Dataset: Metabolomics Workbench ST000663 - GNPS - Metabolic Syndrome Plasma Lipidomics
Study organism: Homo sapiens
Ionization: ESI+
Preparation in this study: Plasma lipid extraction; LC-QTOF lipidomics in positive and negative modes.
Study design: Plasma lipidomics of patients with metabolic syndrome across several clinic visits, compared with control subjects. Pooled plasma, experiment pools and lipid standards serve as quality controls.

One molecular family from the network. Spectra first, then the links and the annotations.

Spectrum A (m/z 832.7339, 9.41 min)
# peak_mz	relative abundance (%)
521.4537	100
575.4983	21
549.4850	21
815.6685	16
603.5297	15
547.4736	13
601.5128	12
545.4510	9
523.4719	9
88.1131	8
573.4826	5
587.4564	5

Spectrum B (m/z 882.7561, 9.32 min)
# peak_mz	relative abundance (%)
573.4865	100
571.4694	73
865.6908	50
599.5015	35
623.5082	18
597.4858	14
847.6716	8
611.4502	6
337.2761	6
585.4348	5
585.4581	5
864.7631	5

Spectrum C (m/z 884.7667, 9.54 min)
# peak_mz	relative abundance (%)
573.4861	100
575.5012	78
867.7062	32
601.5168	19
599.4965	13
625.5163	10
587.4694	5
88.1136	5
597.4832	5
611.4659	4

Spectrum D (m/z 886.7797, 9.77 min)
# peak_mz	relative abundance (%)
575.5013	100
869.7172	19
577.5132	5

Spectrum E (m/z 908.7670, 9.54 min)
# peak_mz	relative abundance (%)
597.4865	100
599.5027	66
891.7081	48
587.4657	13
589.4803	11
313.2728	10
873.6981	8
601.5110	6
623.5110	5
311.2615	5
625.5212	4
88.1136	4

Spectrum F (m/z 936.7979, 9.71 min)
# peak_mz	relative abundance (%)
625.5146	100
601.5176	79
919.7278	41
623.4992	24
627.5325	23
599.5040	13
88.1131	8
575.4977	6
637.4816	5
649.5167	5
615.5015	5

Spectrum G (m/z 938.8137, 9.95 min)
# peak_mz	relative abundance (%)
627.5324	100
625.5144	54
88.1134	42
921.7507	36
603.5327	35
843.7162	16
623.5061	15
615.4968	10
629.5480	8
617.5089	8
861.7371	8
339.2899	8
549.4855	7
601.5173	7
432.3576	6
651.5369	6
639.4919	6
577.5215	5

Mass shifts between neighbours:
E vs C: delta m/z 24.0002, +C2
E vs B: delta m/z 26.0109, +C2H2
D vs C: delta m/z 2.0130, +H2
F vs C: delta m/z 52.0311, +C4H4
D vs A: delta m/z 54.0458, +C4H6
G vs D: delta m/z 52.0339, +C4H4

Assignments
E: Assigned ions: 599.5027 C39H67O4+, 597.4865 C39H65O4+, 587.4657 C37H63O5+. triacylglycerol; TG 55:7; C58H98O6; [M+NH4]+. Sum composition; the individual chains are not resolved.
C: Main product ions: 587.4694 C37H63O5+, 573.4861 C37H65O4+. [M+NH4]+ of TG 53:5, C56H98O6 (rule-based lipid annotation). Only the total of carbons and double bonds is known.
B: Level 3: TG 53:6 | C56H96O6 | [M+NH4]+.
D: Ion C56H104NO6+, likely [M+NH4]+ of C56H100O6; structure open. Likely class: Glycerolipids.
F: triacylglycerol; TG 57:7; C60H102O6; [M+NH4]+.
A: [M+NH4]+ of TG 49:3, C52H94O6 (rule-based lipid annotation).
G: The ion is C60H108NO6+. Likely class: Glycerolipids.
